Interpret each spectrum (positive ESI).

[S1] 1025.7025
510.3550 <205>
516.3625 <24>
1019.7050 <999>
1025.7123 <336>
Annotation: No annotation. RT = 117 s

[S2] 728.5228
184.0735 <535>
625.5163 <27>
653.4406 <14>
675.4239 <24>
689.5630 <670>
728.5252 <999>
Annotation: phosphatidylcholine; PC 32:3; C40H74NO8P; [M+H]+. Sum composition; the individual chains are not resolved. RT = 324 s.
Peaks: 184.0735: C5H15NO4P+; 728.5252: C40H75NO8P+ (precursor)

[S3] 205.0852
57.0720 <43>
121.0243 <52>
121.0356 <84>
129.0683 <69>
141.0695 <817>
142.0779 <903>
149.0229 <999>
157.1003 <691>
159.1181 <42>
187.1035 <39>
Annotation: Ion formula C12H13O3+; adduct and structure open. Confidence 0.93. RT = 89 s.
Peaks: 141.0695: C11H9+ (CH2O2 + H2O lost); 142.0779: C11H10+•; 149.0229: C8H5O3+ (C4H8 lost)
Structure candidates for C12H14O4 [M+H-H2O]+, most likely first: Monobutyl phthalate, CCCCOC(=O)c1ccccc1C(=O)O, p=22%; Diethyl phthalate, CCOC(=O)c1ccccc1C(=O)OCC, p=11%; none of these, p=67%

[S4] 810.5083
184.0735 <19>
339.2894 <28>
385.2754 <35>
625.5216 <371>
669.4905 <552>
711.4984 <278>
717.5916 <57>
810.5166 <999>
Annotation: Level 3: PE 42:11 | C47H72NO8P | [M+H]+. Sum composition; the individual chains are not resolved. RT = 322 s.
Peaks: 339.2894: C21H39O3+; 385.2754: C25H37O3+; 669.4905: C45H65O4+; 711.4984: C47H67O5+ (H6NO3P lost)

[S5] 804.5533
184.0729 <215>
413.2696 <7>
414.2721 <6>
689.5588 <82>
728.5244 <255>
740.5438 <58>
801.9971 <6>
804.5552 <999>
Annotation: Lipid: PC 38:7 (C46H78NO8P, [M+H]+). RT = 325 s.
Peaks: 184.0729: C5H15NO4P+; 728.5244: C40H75NO8P+ (C6H4 lost); 804.5552: C46H79NO8P+ (precursor)

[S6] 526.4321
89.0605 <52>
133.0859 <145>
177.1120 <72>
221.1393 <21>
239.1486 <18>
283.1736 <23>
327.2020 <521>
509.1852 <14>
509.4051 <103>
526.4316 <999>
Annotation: C27H60NO8+; most likely C27H56O8 as [M+NH4]+. No structure assigned. Confidence 0.92. RT = 115 s.
Peaks: 283.1736: C12H27O7+; 327.2020: C14H31O8+; 509.4051: C27H57O8+ (NH3 lost); 526.4316: C27H60NO8+ (precursor)

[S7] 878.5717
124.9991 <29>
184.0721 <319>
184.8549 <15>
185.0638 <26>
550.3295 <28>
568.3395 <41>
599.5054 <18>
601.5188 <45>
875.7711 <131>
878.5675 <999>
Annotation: Lipid: PC 44:12 (C52H80NO8P, [M+H]+). RT = 327 s.
Peaks: 124.9991: C2H6O4P+; 184.0721: C9H12O4+•; 550.3295: C30H49NO6P+; 599.5054: C39H67O4+; 601.5188: C39H69O4+; 878.5675: C52H81NO8P+ (precursor)

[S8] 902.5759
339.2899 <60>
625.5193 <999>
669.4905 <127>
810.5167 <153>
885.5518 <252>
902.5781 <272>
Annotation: Level 3: PI 38:5 | C47H81O13P | [M+NH4]+. RT = 322 s.
Peaks: 339.2899: C21H39O3+; 669.4905: C38H69O9+; 810.5167: C40H77NO13P+ (C7H8 lost); 885.5518: C47H82O13P+ (NH3 lost); 902.5781: C47H85NO13P+ (precursor)

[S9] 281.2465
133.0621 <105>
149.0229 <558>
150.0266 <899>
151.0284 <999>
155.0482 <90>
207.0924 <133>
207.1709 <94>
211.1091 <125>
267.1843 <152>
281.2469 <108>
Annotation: Unassigned. RT = 61 s

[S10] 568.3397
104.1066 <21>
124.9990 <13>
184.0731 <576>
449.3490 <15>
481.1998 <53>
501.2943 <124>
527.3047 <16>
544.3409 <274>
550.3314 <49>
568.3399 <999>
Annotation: lysophosphatidylcholine; LPC 22:6; C30H50NO7P; [M+H]+. Double-bond position and branching are not determined. RT = 76 s.
Peaks: 184.0731: C5H15NO4P+; 550.3314: C30H49NO6P+ (H2O lost); 568.3399: C30H51NO7P+ (precursor)

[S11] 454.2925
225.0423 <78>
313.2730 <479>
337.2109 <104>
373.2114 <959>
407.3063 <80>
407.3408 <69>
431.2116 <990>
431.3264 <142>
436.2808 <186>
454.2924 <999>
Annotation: [M+H]+ of LPE 16:0, C21H44NO7P (rule-based lipid annotation). RT = 100 s.
Peaks: 313.2730: C19H37O3+; 436.2808: C21H43NO6P+ (H2O lost); 454.2924: C21H45NO7P+ (precursor)

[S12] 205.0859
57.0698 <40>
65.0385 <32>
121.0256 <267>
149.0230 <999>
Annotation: Ion formula C12H13O3+; adduct and structure open. Class: Benzene and substituted derivatives. Confidence 1.00. RT = 145 s.
Peaks: 57.0698: C4H9+; 149.0230: C8H5O3+ (C4H8 lost)
Structure candidates for C12H14O4 [M+H-H2O]+, most likely first: Monobutyl phthalate, CCCCOC(=O)c1ccccc1C(=O)O, p=30%; none of these, p=70%

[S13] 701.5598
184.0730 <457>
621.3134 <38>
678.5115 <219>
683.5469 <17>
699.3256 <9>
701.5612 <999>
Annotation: sphingomyelin; SM 34:2;O2; C39H77N2O6P; [M+H]+. RT = 309 s.
Peaks: 184.0730: C5H15NO4P+; 701.5612: C39H78N2O6P+ (precursor)

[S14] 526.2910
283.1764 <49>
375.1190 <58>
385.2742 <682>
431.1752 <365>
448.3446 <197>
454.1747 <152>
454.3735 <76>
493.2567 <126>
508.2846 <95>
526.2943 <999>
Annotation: Fragments are those of a lysophosphatidylethanolamine. Mass fits LPE 22:6, C27H44NO7P, as [M+H]+. RT = 80 s.
Peaks: 385.2742: C25H37O3+; 493.2567: C26H40NO6P+•; 508.2846: C27H43NO6P+ (H2O lost); 526.2943: C27H45NO7P+ (precursor)

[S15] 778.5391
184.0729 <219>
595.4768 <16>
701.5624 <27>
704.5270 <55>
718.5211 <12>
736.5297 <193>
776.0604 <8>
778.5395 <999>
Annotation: Lipid: PC 36:6 (C44H76NO8P, [M+H]+). Only the total of carbons and double bonds is known. RT = 319 s.
Peaks: 184.0729: C5H15NO4P+; 718.5211: C42H73NO6P+ (C2H4O2 lost); 736.5297: C42H75NO7P+ (C2H2O lost); 778.5395: C44H77NO8P+ (precursor)

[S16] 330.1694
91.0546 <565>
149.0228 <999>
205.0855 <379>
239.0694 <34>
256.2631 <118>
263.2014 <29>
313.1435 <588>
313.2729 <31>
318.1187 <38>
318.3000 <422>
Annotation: [M+NH4]+ of C19H20O4: Benzyl butyl phthalate, CCCCOC(=O)c1ccccc1C(=O)OCc1ccccc1, or an isomer much like it. Class: Benzene and substituted derivatives. Confidence 0.97. RT = 67 s.
Peaks: 91.0546: C7H7+; 149.0228: C8H5O3+; 205.0855: C12H13O3+; 313.1435: C19H21O4+ (NH3 lost)
Structure candidates for C19H20O4 [M+NH4]+, most likely first: Benzyl butyl phthalate, CCCCOC(=O)c1ccccc1C(=O)OCc1ccccc1, p=97%; none of these, p=3%

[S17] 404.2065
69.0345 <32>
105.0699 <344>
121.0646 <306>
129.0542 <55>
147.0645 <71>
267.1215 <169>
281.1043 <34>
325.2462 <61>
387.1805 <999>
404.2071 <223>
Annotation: C22H30NO6+; most likely C22H26O6 as [M+NH4]+. No structure assigned. Confidence 0.99. RT = 32 s.
Peaks: 105.0699: C8H9+; 121.0646: C8H9O+; 129.0542: C6H9O3+; 147.0645: C6H11O4+; 267.1215: C14H19O5+; 387.1805: C22H27O6+ (NH3 lost); 404.2071: C22H30NO6+ (precursor)
Structure candidates for C22H26O6 [M+NH4]+, most likely first: Cc1ccc(C2OC3COC(c4ccc(C)cc4)OC3C(C(O)CO)O2)cc1, p=47%; Cc1cccc(C2OC3COC(c4cccc(C)c4)OC3C(C(O)CO)O2)c1, p=6%; Cc1ccccc1C1OC2COC(c3ccccc3C)OC2C(C(O)CO)O1, p=5%; Cc1ccc(C2OCC(C3OC(c4ccc(C)cc4)OC3C(O)CO)O2)cc1, p=4%; none of these, p=38%

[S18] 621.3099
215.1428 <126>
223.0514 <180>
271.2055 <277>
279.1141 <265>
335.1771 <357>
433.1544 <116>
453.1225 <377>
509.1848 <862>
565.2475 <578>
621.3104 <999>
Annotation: C33H51O7P2+; most likely C33H50O7P2 as [M+H]+. No structure assigned. Confidence 0.96. RT = 282 s.
Peaks: 215.1428: C15H19O+; 223.0514: C11H12O3P+; 271.2055: C19H27O+; 279.1141: C15H20O3P+; 335.1771: C19H28O3P+; 433.1544: C19H31O7P2+; 453.1225: C21H27O7P2+; 509.1848: C25H35O7P2+; 565.2475: C29H43O7P2+ (C4H8 lost); 621.3104: C33H51O7P2+ (precursor)
Structure candidates for C33H50O7P2 [M+H]+, most likely first: CC(C)(C)c1ccc(OP2OCC3(CO2)COP(=O)(Oc2ccc(C(C)(C)C)cc2C(C)(C)C)OC3)c(C(C)(C)C)c1, p=30%; CC(C)(C)c1ccc(OP2(=O)OCC3(CO2)COP(=O)(c2ccc(C(C)(C)C)cc2C(C)(C)C)OC3)c(C(C)(C)C)c1 (in silico), p=4%; none of these, p=66%

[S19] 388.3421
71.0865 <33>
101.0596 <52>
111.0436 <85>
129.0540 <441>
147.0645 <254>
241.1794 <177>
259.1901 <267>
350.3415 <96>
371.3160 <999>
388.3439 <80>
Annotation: Ion formula C22H46NO4+; adduct and structure open. Class: Fatty Acyls. Confidence 1.00. RT = 249 s.
Peaks: 101.0596: C5H9O2+; 111.0436: C6H7O2+; 129.0540: C6H9O3+; 147.0645: C6H11O4+; 259.1901: C14H27O4+; 371.3160: C22H43O4+ (NH3 lost); 388.3439: C22H46NO4+ (precursor)

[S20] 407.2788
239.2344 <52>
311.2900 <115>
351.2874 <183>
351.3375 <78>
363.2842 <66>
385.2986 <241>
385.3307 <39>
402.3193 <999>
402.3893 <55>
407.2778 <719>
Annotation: No confident match or formula. RT = 234 s

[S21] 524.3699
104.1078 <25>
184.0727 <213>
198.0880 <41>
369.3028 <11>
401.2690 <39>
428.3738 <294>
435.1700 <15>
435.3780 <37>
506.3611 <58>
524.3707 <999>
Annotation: Lipid: LPC 18:0 (C26H54NO7P, [M+H]+). The spectrum gives chain length, not branching or attachment site. RT = 134 s.
Peaks: 104.1078: C5H14NO+; 184.0727: C5H15NO4P+; 198.0880: C6H17NO4P+; 428.3738: C25H50NO4+ (CH5O3P lost); 506.3611: C26H53NO6P+ (H2O lost); 524.3707: C26H55NO7P+ (precursor)

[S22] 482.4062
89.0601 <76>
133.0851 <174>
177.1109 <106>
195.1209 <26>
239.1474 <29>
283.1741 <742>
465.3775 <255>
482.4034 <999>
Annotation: C25H56NO7+; most likely C25H52O7 as [M+NH4]+. No structure assigned. Class: Organooxygen compounds. Confidence 0.94. RT = 121 s.
Peaks: 283.1741: C12H27O7+; 465.3775: C25H53O7+ (NH3 lost); 482.4034: C25H56NO7+ (precursor)
Structure candidates for C25H52O7 [M+NH4]+, most likely first: CCCCCCCCCCCCCOCCOCCOCCOCCOCCOCCO, p=22%; CCCCCCCCCCCC(C)OCCOCCOCCOCCOCCOCCO (in silico), p=10%; none of these, p=68%

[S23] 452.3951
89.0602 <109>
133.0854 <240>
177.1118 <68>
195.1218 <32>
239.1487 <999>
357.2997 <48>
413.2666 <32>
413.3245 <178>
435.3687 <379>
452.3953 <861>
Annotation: C24H54NO6+; most likely C24H50O6 as [M+NH4]+. No structure assigned. Class: Organooxygen compounds. Confidence 0.97. RT = 149 s.
Peaks: 239.1487: C10H23O6+; 357.2997: C21H41O4+ (C3H13NO2 lost); 435.3687: C24H51O6+ (NH3 lost); 452.3953: C24H54NO6+ (precursor)
Structure candidates for C24H50O6 [M+NH4]+, most likely first: CCCCCCCCCCCCCCOCCOCCOCCOCCOCCO, p=43%; CCCCCCCCCCCCC(C)OCCOCCOCCOCCOCCO (in silico), p=5%; none of these, p=52%

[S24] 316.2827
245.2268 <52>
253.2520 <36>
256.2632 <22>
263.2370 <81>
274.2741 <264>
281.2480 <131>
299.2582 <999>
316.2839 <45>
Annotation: Ion formula C18H38NO3+; adduct and structure open. Confidence 1.00. RT = 60 s.
Peaks: 245.2268: C18H29+ (H9NO3 lost); 263.2370: C18H31O+ (2 H2O + NH3 lost); 274.2741: C16H36NO2+ (C2H2O lost); 281.2480: C18H33O2+ (H2O + NH3 lost); 299.2582: C18H35O3+ (NH3 lost); 316.2839: C18H38NO3+ (precursor)

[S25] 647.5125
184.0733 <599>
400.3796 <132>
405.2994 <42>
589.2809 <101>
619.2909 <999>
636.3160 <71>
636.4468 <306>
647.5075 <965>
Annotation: sphingomyelin; SM 30:1;O2; C35H71N2O6P; [M+H]+. RT = 257 s.
Peaks: 184.0733: C5H15NO4P+; 400.3796: C24H50NO3+; 647.5075: C35H72N2O6P+ (precursor)

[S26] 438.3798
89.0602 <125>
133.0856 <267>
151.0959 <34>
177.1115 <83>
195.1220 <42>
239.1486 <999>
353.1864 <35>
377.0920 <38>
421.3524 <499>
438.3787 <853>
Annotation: C23H52NO6+; most likely C23H48O6 as [M+NH4]+. No structure assigned. Confidence 0.98. RT = 125 s.
Peaks: 195.1220: C8H19O5+; 239.1486: C10H23O6+; 421.3524: C23H49O6+ (NH3 lost); 438.3787: C23H52NO6+ (precursor)
Structure candidates for C23H48O6 [M+NH4]+, most likely first: 2-[2-[2-[2-(2-tridecoxyethoxy)ethoxy]ethoxy]ethoxy]ethanol, CCCCCCCCCCCCCOCCOCCOCCOCCOCCO, p=20%; CCCCCCCCCCCC(C)OCCOCCOCCOCCOCCO (in silico), p=8%; CC(C)CC(C)CCCC(C)CCOCCOCCOCCOCCOCCO, p=3%; none of these, p=69%

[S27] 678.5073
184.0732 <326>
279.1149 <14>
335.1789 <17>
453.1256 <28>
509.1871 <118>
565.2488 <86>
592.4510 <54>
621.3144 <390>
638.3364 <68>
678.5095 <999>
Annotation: Lipid: PC 28:0 (C36H72NO8P, [M+H]+). RT = 309 s.
Peaks: 184.0732: C5H15NO4P+; 592.4510: C35H63NO4P+ (CH10O4 lost); 678.5095: C36H73NO8P+ (precursor)

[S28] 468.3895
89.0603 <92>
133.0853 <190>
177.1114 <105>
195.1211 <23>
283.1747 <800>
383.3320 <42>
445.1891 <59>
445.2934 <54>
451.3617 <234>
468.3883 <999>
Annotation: C24H54NO7+; most likely C24H50O7 as [M+NH4]+. No structure assigned. Confidence 0.98. RT = 97 s.
Peaks: 283.1747: C12H27O7+; 451.3617: C24H51O7+ (NH3 lost); 468.3883: C24H54NO7+ (precursor)
Structure candidates for C24H50O7 [M+NH4]+, most likely first: Hexaethylene glycol monododecyl ether, CCCCCCCCCCCCOCCOCCOCCOCCOCCOCCO, p=45%; CCCCCCCCCCC(C)OCCOCCOCCOCCOCCOCCO (in silico), p=4%; CCCCCCCC(CCCC)OCCOCCOCCOCCOCCOCCO, p=3%; none of these, p=48%

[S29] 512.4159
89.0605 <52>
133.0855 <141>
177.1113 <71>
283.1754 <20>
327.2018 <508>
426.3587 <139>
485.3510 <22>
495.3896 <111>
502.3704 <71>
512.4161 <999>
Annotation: Ion formula C26H58NO8+; adduct and structure open. Class: Organooxygen compounds. Confidence 0.99. RT = 96 s.
Peaks: 89.0605: C4H9O2+; 133.0855: C6H13O3+; 177.1113: C8H17O4+; 327.2018: C14H31O8+; 426.3587: C25H48NO4+ (CH10O4 lost); 495.3896: C26H55O8+ (NH3 lost); 512.4161: C26H58NO8+ (precursor)

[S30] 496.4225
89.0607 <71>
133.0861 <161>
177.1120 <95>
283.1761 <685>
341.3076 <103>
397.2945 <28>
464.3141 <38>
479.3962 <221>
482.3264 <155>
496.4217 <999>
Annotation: C26H58NO7+; most likely C26H54O7 as [M+NH4]+. No structure assigned. Confidence 0.96. RT = 147 s.
Peaks: 283.1761: C12H27O7+; 479.3962: C26H55O7+ (NH3 lost); 496.4217: C26H58NO7+ (precursor)
Structure candidates for C26H54O7 [M+NH4]+, most likely first: 3,6,9,12,15,18-Hexaoxadotriacontan-1-ol, CCCCCCCCCCCCCCOCCOCCOCCOCCOCCOCCO, p=30%; CCCCCCCCCCCCC(C)OCCOCCOCCOCCOCCOCCO (in silico), p=7%; none of these, p=63%

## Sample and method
Sample origin: Mus musculus
Sample metadata: method: QTOF positive mode; time: 1 year old; sex: female; material: retinal tissue
Data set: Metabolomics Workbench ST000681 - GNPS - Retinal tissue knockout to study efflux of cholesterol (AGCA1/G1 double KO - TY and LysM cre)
